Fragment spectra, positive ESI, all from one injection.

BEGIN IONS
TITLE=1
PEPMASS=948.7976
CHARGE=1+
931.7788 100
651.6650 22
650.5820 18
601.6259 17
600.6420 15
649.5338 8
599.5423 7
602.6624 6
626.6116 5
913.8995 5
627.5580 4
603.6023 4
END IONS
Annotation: Ion formula C61H106NO6+; adduct and structure open. Eluted at 68.5 min.
Peak assignments: 931.7788 C61H103O6+ (NH3 lost) | 651.6650 C43H87O3+ | 602.6624 C42H84N+ | 601.6259 C42H81O+ | 600.6420 C42H82N+

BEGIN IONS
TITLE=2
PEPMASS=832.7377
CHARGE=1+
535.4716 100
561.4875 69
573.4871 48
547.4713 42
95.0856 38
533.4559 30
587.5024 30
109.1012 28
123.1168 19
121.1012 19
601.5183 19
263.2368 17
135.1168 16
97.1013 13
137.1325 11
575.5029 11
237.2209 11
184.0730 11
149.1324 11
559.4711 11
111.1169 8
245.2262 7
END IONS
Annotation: Level 3: TG 49:3 | C52H94O6 | [M+NH4]+. Eluted at 68.9 min.
Peak assignments: 601.5183 C39H69O4+ | 587.5024 C38H67O4+ | 575.5029 C37H67O4+ | 573.4871 C37H65O4+ | 561.4875 C36H65O4+ | 559.4711 C36H63O4+ | 547.4713 C35H63O4+ | 535.4716 C34H63O4+ | 533.4559 C34H61O4+ | 263.2368 C18H31O+ | 245.2262 C18H29+ | 237.2209 C16H29O+ | 149.1324 C11H17+ | 137.1325 C10H17+ | 135.1168 C10H15+ | 123.1168 C9H15+ | 121.1012 C9H13+ | 111.1169 C8H15+ | 109.1012 C8H13+ | 97.1013 C7H13+ | 95.0856 C7H11+

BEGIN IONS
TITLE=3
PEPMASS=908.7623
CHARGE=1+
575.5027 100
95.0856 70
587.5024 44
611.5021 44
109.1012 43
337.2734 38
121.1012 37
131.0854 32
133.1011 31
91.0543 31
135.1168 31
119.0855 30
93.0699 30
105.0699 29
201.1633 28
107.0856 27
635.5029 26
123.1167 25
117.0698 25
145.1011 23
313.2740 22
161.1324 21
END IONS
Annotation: C58H102NO6+; most likely C58H98O6 as [M+NH4]+. No structure assigned. Likely class: Glycerolipids. Eluted at 68.9 min.
Peak assignments: 635.5029 C42H67O4+ | 611.5021 C40H67O4+ | 587.5024 C38H67O4+ | 575.5027 C37H67O4+ | 337.2734 C21H37O3+ | 313.2740 C19H37O3+ | 201.1633 C15H21+ | 161.1324 C12H17+ | 145.1011 C11H13+ | 135.1168 C10H15+ | 133.1011 C10H13+ | 131.0854 C10H11+ | 123.1167 C9H15+ | 121.1012 C9H13+ | 119.0855 C9H11+ | 117.0698 C9H9+ | 109.1012 C8H13+ | 107.0856 C8H11+ | 105.0699 C8H9+ | 95.0856 C7H11+ | 93.0699 C7H9+ | 91.0543 C7H7+

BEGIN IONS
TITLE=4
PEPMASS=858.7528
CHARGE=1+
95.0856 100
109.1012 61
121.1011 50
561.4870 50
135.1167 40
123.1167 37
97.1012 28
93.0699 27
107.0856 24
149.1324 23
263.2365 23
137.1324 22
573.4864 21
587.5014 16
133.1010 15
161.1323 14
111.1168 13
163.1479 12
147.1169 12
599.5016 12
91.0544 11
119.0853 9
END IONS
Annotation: [M+NH4]+ of TG 51:4, C54H96O6 (rule-based lipid annotation). Sum composition; the individual chains are not resolved. Eluted at 69.0 min.
Peak assignments: 599.5016 C39H67O4+ | 587.5014 C38H67O4+ | 573.4864 C37H65O4+ | 561.4870 C36H65O4+ | 263.2365 C18H31O+ | 163.1479 C12H19+ | 161.1323 C12H17+ | 149.1324 C11H17+ | 147.1169 C11H15+ | 137.1324 C10H17+ | 135.1167 C10H15+ | 133.1010 C10H13+ | 123.1167 C9H15+ | 121.1011 C9H13+ | 119.0853 C9H11+ | 111.1168 C8H15+ | 109.1012 C8H13+ | 107.0856 C8H11+ | 97.1012 C7H13+ | 95.0856 C7H11+ | 93.0699 C7H9+ | 91.0544 C7H7+

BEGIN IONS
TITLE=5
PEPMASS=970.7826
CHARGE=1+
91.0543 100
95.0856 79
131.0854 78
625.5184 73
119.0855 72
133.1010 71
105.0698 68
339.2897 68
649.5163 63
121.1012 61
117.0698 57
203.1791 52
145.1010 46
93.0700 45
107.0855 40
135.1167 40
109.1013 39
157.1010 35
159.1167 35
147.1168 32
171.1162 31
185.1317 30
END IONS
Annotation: Level 3: TG 60:11 | C63H100O6 | [M+NH4]+. Sum composition; the individual chains are not resolved. Eluted at 69.0 min.
Peak assignments: 649.5163 C43H69O4+ | 625.5184 C41H69O4+ | 339.2897 C21H39O3+ | 203.1791 C15H23+ | 185.1317 C14H17+ | 171.1162 C13H15+ | 159.1167 C12H15+ | 157.1010 C12H13+ | 147.1168 C11H15+ | 145.1010 C11H13+ | 135.1167 C10H15+ | 133.1010 C10H13+ | 131.0854 C10H11+ | 121.1012 C9H13+ | 119.0855 C9H11+ | 117.0698 C9H9+ | 109.1013 C8H13+ | 107.0855 C8H11+ | 105.0698 C8H9+ | 95.0856 C7H11+ | 93.0700 C7H9+ | 91.0543 C7H7+

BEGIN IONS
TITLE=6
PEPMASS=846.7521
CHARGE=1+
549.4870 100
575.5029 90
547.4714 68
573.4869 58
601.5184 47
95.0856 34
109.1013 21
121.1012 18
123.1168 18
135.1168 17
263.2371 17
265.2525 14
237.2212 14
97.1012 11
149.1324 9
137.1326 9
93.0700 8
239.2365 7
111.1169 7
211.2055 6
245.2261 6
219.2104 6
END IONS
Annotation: Level 3: TG 50:3 | C53H96O6 | [M+NH4]+. Eluted at 69.3 min.
Peak assignments: 601.5184 C39H69O4+ | 575.5029 C37H67O4+ | 573.4869 C37H65O4+ | 549.4870 C35H65O4+ | 547.4714 C35H63O4+ | 265.2525 C18H33O+ | 263.2371 C18H31O+ | 245.2261 C18H29+ | 239.2365 C16H31O+ | 237.2212 C16H29O+ | 219.2104 C16H27+ | 211.2055 C14H27O+ | 149.1324 C11H17+ | 137.1326 C10H17+ | 135.1168 C10H15+ | 123.1168 C9H15+ | 121.1012 C9H13+ | 111.1169 C8H15+ | 109.1013 C8H13+ | 97.1012 C7H13+ | 95.0856 C7H11+ | 93.0700 C7H9+

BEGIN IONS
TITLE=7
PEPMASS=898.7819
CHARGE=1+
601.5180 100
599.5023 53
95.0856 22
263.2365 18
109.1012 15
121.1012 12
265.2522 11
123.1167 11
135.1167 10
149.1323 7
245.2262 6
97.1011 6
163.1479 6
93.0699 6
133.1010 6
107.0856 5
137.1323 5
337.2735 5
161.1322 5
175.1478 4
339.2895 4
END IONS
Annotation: Level 3: TG 54:5 | C57H100O6 | [M+NH4]+. Eluted at 69.6 min.
Peak assignments: 601.5180 C39H69O4+ | 599.5023 C39H67O4+ | 339.2895 C21H39O3+ | 337.2735 C21H37O3+ | 265.2522 C18H33O+ | 263.2365 C18H31O+ | 245.2262 C18H29+ | 175.1478 C13H19+ | 163.1479 C12H19+ | 161.1322 C12H17+ | 149.1323 C11H17+ | 137.1323 C10H17+ | 135.1167 C10H15+ | 133.1010 C10H13+ | 123.1167 C9H15+ | 121.1012 C9H13+ | 109.1012 C8H13+ | 107.0856 C8H11+ | 97.1011 C7H13+ | 95.0856 C7H11+ | 93.0699 C7H9+

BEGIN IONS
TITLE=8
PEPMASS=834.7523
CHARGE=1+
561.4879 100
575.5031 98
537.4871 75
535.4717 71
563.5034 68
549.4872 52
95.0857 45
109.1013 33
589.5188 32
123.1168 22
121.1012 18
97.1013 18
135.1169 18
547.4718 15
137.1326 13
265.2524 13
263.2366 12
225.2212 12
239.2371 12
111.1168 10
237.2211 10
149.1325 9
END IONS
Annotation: triacylglycerol; TG 49:2; C52H96O6; [M+NH4]+. Eluted at 69.7 min.
Peak assignments: 589.5188 C38H69O4+ | 575.5031 C37H67O4+ | 563.5034 C36H67O4+ | 561.4879 C36H65O4+ | 549.4872 C35H65O4+ | 547.4718 C35H63O4+ | 537.4871 C34H65O4+ | 535.4717 C34H63O4+ | 265.2524 C18H33O+ | 263.2366 C18H31O+ | 239.2371 C16H31O+ | 237.2211 C16H29O+ | 225.2212 C15H29O+ | 149.1325 C11H17+ | 137.1326 C10H17+ | 135.1169 C10H15+ | 123.1168 C9H15+ | 121.1012 C9H13+ | 111.1168 C8H15+ | 109.1013 C8H13+ | 97.1013 C7H13+ | 95.0857 C7H11+

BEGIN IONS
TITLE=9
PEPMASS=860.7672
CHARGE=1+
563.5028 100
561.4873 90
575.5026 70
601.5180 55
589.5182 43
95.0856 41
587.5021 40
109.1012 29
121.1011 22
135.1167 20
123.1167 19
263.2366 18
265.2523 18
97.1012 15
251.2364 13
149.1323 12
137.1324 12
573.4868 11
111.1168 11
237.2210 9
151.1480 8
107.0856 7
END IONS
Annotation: Lipid: TG 51:3 (C54H98O6, [M+NH4]+). Eluted at 69.7 min.
Peak assignments: 601.5180 C39H69O4+ | 589.5182 C38H69O4+ | 587.5021 C38H67O4+ | 575.5026 C37H67O4+ | 573.4868 C37H65O4+ | 563.5028 C36H67O4+ | 561.4873 C36H65O4+ | 265.2523 C18H33O+ | 263.2366 C18H31O+ | 251.2364 C17H31O+ | 237.2210 C16H29O+ | 151.1480 C11H19+ | 149.1323 C11H17+ | 137.1324 C10H17+ | 135.1167 C10H15+ | 123.1167 C9H15+ | 121.1011 C9H13+ | 111.1168 C8H15+ | 109.1012 C8H13+ | 107.0856 C8H11+ | 97.1012 C7H13+ | 95.0856 C7H11+

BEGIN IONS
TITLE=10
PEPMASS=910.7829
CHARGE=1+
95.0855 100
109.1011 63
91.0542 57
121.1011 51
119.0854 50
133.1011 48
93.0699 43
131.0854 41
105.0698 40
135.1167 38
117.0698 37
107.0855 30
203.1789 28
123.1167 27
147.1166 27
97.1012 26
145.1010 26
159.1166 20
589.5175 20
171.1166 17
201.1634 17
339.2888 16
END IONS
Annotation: C58H104NO6+; most likely C58H100O6 as [M+NH4]+. No structure assigned. Likely class: Glycerolipids. Eluted at 69.8 min.
Peak assignments: 589.5175 C38H69O4+ | 339.2888 C21H39O3+ | 203.1789 C15H23+ | 201.1634 C15H21+ | 171.1166 C13H15+ | 159.1166 C12H15+ | 147.1166 C11H15+ | 145.1010 C11H13+ | 135.1167 C10H15+ | 133.1011 C10H13+ | 131.0854 C10H11+ | 123.1167 C9H15+ | 121.1011 C9H13+ | 119.0854 C9H11+ | 117.0698 C9H9+ | 109.1011 C8H13+ | 107.0855 C8H11+ | 105.0698 C8H9+ | 97.1012 C7H13+ | 95.0855 C7H11+ | 93.0699 C7H9+ | 91.0542 C7H7+

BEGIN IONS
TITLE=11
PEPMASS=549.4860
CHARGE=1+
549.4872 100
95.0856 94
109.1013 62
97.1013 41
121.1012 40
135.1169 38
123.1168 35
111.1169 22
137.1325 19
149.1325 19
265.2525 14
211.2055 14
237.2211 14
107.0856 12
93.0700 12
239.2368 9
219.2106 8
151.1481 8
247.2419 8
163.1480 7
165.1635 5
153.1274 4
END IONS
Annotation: Ion formula C35H65O4+; adduct and structure open. Likely class: Glycerolipids. Eluted at 70.0 min.
Peak assignments: 549.4872 precursor | 265.2525 C18H33O+ | 247.2419 C18H31+ | 239.2368 C16H31O+ | 237.2211 C16H29O+ | 219.2106 C16H27+ | 211.2055 C14H27O+ | 165.1635 C12H21+ | 163.1480 C12H19+ | 153.1274 C10H17O+ | 151.1481 C11H19+ | 149.1325 C11H17+ | 137.1325 C10H17+ | 135.1169 C10H15+ | 123.1168 C9H15+ | 121.1012 C9H13+ | 111.1169 C8H15+ | 109.1013 C8H13+ | 107.0856 C8H11+ | 97.1013 C7H13+ | 95.0856 C7H11+ | 93.0700 C7H9+

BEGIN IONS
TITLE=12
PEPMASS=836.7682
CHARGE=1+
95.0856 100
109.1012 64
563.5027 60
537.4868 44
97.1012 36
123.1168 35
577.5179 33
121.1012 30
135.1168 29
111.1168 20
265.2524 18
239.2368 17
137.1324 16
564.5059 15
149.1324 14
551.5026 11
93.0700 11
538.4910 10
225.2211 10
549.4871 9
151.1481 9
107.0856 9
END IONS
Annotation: triacylglycerol; TG 49:1; C52H98O6; [M+NH4]+. Only the total of carbons and double bonds is known. Eluted at 70.4 min.
Peak assignments: 577.5179 C37H69O4+ | 563.5027 C36H67O4+ | 551.5026 C35H67O4+ | 549.4871 C35H65O4+ | 537.4868 C34H65O4+ | 265.2524 C18H33O+ | 239.2368 C16H31O+ | 225.2211 C15H29O+ | 151.1481 C11H19+ | 149.1324 C11H17+ | 137.1324 C10H17+ | 135.1168 C10H15+ | 123.1168 C9H15+ | 121.1012 C9H13+ | 111.1168 C8H15+ | 109.1012 C8H13+ | 107.0856 C8H11+ | 97.1012 C7H13+ | 95.0856 C7H11+ | 93.0700 C7H9+

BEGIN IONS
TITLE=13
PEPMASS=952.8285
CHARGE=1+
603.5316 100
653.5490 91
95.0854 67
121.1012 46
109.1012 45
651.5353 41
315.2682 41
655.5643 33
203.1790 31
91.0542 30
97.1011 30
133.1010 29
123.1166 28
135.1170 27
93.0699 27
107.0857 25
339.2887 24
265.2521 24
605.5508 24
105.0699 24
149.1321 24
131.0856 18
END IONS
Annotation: [M+NH4]+ of TG 58:6, C61H106O6 (rule-based lipid annotation). Eluted at 70.8 min.
Peak assignments: 655.5643 C43H75O4+ | 653.5490 C43H73O4+ | 651.5353 C43H71O4+ | 605.5508 C39H73O4+ | 339.2887 C21H39O3+ | 315.2682 C22H35O+ | 265.2521 C18H33O+ | 203.1790 C15H23+ | 149.1321 C11H17+ | 135.1170 C10H15+ | 133.1010 C10H13+ | 131.0856 C10H11+ | 123.1166 C9H15+ | 121.1012 C9H13+ | 109.1012 C8H13+ | 107.0857 C8H11+ | 105.0699 C8H9+ | 97.1011 C7H13+ | 95.0854 C7H11+ | 93.0699 C7H9+ | 91.0542 C7H7+

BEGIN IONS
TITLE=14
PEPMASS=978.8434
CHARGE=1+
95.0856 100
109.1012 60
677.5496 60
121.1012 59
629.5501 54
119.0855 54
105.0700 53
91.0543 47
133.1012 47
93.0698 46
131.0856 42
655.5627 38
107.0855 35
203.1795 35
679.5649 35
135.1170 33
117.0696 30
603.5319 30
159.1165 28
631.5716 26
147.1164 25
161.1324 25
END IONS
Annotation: Ion formula C63H112NO6+; adduct and structure open. Eluted at 71.0 min.
Peak assignments: 679.5649 C45H75O4+ | 677.5496 C45H73O4+ | 655.5627 C43H75O4+ | 629.5501 C41H73O4+ | 603.5319 C39H71O4+ | 203.1795 C15H23+ | 161.1324 C12H17+ | 159.1165 C12H15+ | 147.1164 C11H15+ | 135.1170 C10H15+ | 133.1012 C10H13+ | 131.0856 C10H11+ | 121.1012 C9H13+ | 119.0855 C9H11+ | 117.0696 C9H9+ | 109.1012 C8H13+ | 107.0855 C8H11+ | 105.0700 C8H9+ | 95.0856 C7H11+ | 93.0698 C7H9+ | 91.0543 C7H7+

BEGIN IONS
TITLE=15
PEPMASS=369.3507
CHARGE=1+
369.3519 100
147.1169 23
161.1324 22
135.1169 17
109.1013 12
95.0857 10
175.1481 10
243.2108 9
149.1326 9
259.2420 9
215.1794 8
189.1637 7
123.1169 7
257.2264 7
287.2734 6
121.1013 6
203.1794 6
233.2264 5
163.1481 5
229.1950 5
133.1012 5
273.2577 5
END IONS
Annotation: Ion formula C27H45+; adduct and structure open. Likely class: Steroids and steroid derivatives. Eluted at 71.2 min.
Peak assignments: 369.3519 precursor | 287.2734 C21H35+ (C6H10 lost) | 273.2577 C20H33+ (C7H12 lost) | 259.2420 C19H31+ (C8H14 lost) | 257.2264 C19H29+ (C8H16 lost) | 243.2108 C18H27+ (C9H18 lost) | 233.2264 C17H29+ (C10H16 lost) | 229.1950 C17H25+ (C10H20 lost) | 215.1794 C16H23+ (C11H22 lost) | 203.1794 C15H23+ (C12H22 lost) | 189.1637 C14H21+ (C13H24 lost) | 175.1481 C13H19+ (C14H26 lost) | 163.1481 C12H19+ | 161.1324 C12H17+ | 149.1326 C11H17+ | 147.1169 C11H15+ | 135.1169 C10H15+ | 133.1012 C10H13+ | 123.1169 C9H15+ | 121.1013 C9H13+ | 109.1013 C8H13+ | 95.0857 C7H11+

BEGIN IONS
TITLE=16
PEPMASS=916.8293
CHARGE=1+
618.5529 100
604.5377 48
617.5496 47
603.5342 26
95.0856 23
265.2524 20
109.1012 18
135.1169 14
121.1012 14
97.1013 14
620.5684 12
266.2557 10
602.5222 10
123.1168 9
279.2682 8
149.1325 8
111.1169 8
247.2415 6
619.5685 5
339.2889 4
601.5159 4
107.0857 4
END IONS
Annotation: Level 3: TG 55:3 | C58H106O6 | [M+NH4]+. Sum composition; the individual chains are not resolved. Eluted at 71.3 min.
Peak assignments: 619.5685 C40H75O4+ | 617.5496 C40H73O4+ | 603.5342 C39H71O4+ | 339.2889 C21H39O3+ | 279.2682 C19H35O+ | 265.2524 C18H33O+ | 247.2415 C18H31+ | 149.1325 C11H17+ | 135.1169 C10H15+ | 123.1168 C9H15+ | 121.1012 C9H13+ | 111.1169 C8H15+ | 109.1012 C8H13+ | 107.0857 C8H11+ | 97.1013 C7H13+ | 95.0856 C7H11+

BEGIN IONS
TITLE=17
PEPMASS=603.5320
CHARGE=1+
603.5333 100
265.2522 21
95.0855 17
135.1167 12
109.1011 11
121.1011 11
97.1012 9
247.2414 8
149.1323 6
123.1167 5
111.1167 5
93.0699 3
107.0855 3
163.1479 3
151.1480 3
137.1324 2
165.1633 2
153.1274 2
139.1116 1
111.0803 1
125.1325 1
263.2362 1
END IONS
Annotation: C39H71O4+; most likely C39H72O5 as [M+H-H2O]+. No structure assigned. Likely class: Glycerolipids. Eluted at 71.7 min.
Peak assignments: 603.5333 precursor | 265.2522 C18H33O+ | 263.2362 C18H31O+ | 247.2414 C18H31+ | 165.1633 C12H21+ | 163.1479 C12H19+ | 153.1274 C10H17O+ | 151.1480 C11H19+ | 149.1323 C11H17+ | 139.1116 C9H15O+ | 137.1324 C10H17+ | 135.1167 C10H15+ | 125.1325 C9H17+ | 123.1167 C9H15+ | 121.1011 C9H13+ | 111.1167 C8H15+ | 111.0803 C7H11O+ | 109.1011 C8H13+ | 107.0855 C8H11+ | 97.1012 C7H13+ | 95.0855 C7H11+ | 93.0699 C7H9+

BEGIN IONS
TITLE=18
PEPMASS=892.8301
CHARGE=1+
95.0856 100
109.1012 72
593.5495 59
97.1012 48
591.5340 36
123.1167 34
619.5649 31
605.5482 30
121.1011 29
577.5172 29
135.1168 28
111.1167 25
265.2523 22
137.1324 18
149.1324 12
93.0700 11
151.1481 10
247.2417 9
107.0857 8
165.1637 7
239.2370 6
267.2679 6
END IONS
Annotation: Level 3: TG 53:1 | C56H106O6 | [M+NH4]+. Only the total of carbons and double bonds is known. Eluted at 71.9 min.
Peak assignments: 619.5649 C40H75O4+ | 605.5482 C39H73O4+ | 593.5495 C38H73O4+ | 591.5340 C38H71O4+ | 577.5172 C37H69O4+ | 267.2679 C18H35O+ | 265.2523 C18H33O+ | 247.2417 C18H31+ | 239.2370 C16H31O+ | 165.1637 C12H21+ | 151.1481 C11H19+ | 149.1324 C11H17+ | 137.1324 C10H17+ | 135.1168 C10H15+ | 123.1167 C9H15+ | 121.1011 C9H13+ | 111.1167 C8H15+ | 109.1012 C8H13+ | 107.0857 C8H11+ | 97.1012 C7H13+ | 95.0856 C7H11+ | 93.0700 C7H9+

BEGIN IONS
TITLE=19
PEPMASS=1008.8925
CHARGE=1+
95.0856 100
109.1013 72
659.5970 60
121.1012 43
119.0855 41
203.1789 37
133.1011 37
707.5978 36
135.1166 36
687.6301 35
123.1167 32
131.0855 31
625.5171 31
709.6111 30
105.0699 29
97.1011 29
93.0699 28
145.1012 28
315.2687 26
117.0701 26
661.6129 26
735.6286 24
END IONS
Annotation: Level 3: TG 62:6 | C65H114O6 | [M+NH4]+. Sum composition; the individual chains are not resolved. Eluted at 72.2 min.
Peak assignments: 735.6286 C49H83O4+ | 709.6111 C47H81O4+ | 707.5978 C47H79O4+ | 687.6301 C45H83O4+ | 661.6129 C43H81O4+ | 659.5970 C43H79O4+ | 625.5171 C41H69O4+ | 315.2687 C22H35O+ | 203.1789 C15H23+ | 145.1012 C11H13+ | 135.1166 C10H15+ | 133.1011 C10H13+ | 131.0855 C10H11+ | 123.1167 C9H15+ | 121.1012 C9H13+ | 119.0855 C9H11+ | 117.0701 C9H9+ | 109.1013 C8H13+ | 105.0699 C8H9+ | 97.1011 C7H13+ | 95.0856 C7H11+ | 93.0699 C7H9+

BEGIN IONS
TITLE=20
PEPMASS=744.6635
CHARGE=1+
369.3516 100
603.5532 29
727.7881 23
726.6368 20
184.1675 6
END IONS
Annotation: Fragments are those of a cholesteryl ester. Mass fits CE 24:5, C51H82O2, as [M+NH4]+. Eluted at 72.6 min.
Peak assignments: 369.3516 C27H45+

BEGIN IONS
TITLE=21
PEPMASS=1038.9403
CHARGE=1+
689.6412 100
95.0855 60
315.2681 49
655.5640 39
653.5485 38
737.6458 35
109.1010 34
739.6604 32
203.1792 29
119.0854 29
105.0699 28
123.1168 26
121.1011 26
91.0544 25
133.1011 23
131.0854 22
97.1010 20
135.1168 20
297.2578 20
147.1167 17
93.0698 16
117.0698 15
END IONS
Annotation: C67H124NO6+; most likely C67H120O6 as [M+NH4]+. No structure assigned. Likely class: Glycerolipids. Eluted at 73.3 min.
Peak assignments: 739.6604 C49H87O4+ | 737.6458 C49H85O4+ | 689.6412 C45H85O4+ | 655.5640 C43H75O4+ | 653.5485 C43H73O4+ | 315.2681 C22H35O+ | 297.2578 C22H33+ | 203.1792 C15H23+ | 147.1167 C11H15+ | 135.1168 C10H15+ | 133.1011 C10H13+ | 131.0854 C10H11+ | 123.1168 C9H15+ | 121.1011 C9H13+ | 119.0854 C9H11+ | 117.0698 C9H9+ | 109.1010 C8H13+ | 105.0699 C8H9+ | 97.1010 C7H13+ | 95.0855 C7H11+ | 93.0698 C7H9+ | 91.0544 C7H7+

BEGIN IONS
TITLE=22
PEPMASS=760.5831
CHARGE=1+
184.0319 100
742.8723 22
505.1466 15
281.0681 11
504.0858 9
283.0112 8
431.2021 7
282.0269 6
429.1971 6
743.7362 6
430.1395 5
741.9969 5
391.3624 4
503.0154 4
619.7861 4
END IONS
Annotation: Ion formula C42H83NO8P+; adduct and structure open. Eluted at 76.4 min.

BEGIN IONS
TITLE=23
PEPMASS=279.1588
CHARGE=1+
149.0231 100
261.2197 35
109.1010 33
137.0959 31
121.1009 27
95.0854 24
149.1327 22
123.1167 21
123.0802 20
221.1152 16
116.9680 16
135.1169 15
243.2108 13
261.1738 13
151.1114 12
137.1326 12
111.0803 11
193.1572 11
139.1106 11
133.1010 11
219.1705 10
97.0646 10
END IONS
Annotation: Ion formula C16H23O4+; adduct and structure open. Likely class: Benzene and substituted derivatives. Eluted at 82.4 min.
Candidates for C16H22O4 [M+H]+, with the chance of each: Dibutyl phthalate, CCCCOC(=O)c1ccccc1C(=O)OCCCC: 10% | other: 90%
Peak assignments: 151.1114 C10H15O+ (C6H8O3 lost) | 149.1327 C11H17+ (C5H6O4 lost) | 149.0231 C8H5O3+ (C8H18O lost) | 137.1326 C10H17+ (C6H6O4 lost) | 137.0959 C9H13O+ (C7H10O3 lost) | 135.1169 C10H15+ (C6H8O4 lost) | 133.1010 C10H13+ (C6H10O4 lost) | 123.1167 C9H15+ (C7H8O4 lost) | 123.0802 C8H11O+ (C8H12O3 lost) | 121.1009 C9H13+ (C7H10O4 lost) | 111.0803 C7H11O+ (C9H12O3 lost) | 109.1010 C8H13+ (C8H10O4 lost) | 97.0646 C6H9O+ (C10H14O3 lost) | 95.0854 C7H11+ (C9H12O4 lost)

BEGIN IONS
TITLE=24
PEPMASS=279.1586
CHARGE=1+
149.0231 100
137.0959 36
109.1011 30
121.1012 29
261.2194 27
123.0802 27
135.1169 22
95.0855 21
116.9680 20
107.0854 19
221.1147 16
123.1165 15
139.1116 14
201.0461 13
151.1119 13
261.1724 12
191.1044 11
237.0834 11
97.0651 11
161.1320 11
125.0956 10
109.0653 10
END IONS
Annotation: Ion formula C16H23O4+; adduct and structure open. Likely class: Benzene and substituted derivatives. Eluted at 85.6 min.
Peak assignments: 161.1320 C12H17+ (C4H6O4 lost) | 151.1119 C10H15O+ (C6H8O3 lost) | 149.0231 C8H5O3+ (C8H18O lost) | 139.1116 C9H15O+ (C7H8O3 lost) | 137.0959 C9H13O+ (C7H10O3 lost) | 135.1169 C10H15+ (C6H8O4 lost) | 125.0956 C8H13O+ (C8H10O3 lost) | 123.1165 C9H15+ (C7H8O4 lost) | 123.0802 C8H11O+ (C8H12O3 lost) | 121.1012 C9H13+ (C7H10O4 lost) | 109.1011 C8H13+ (C8H10O4 lost) | 109.0653 C7H9O+ (C9H14O3 lost) | 107.0854 C8H11+ (C8H12O4 lost) | 97.0651 C6H9O+ (C10H14O3 lost) | 95.0855 C7H11+ (C9H12O4 lost)

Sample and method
Organism: Mus musculus
MS platform: LTQ Orbitrap Velos Pro
Study design: Lipidomics of mouse lung after infection with wild-type or mutant H7N9 influenza virus, compared with mock inoculation. Lungs were collected at 1, 2, 4 and 7 days after infection with about 5 biological replicates per group.
Method: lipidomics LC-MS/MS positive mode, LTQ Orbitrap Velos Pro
Material: lung
Time: 7 days
Dataset: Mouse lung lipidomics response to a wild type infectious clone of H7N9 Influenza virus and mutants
Keywords: omics, lipidomics, H7N9
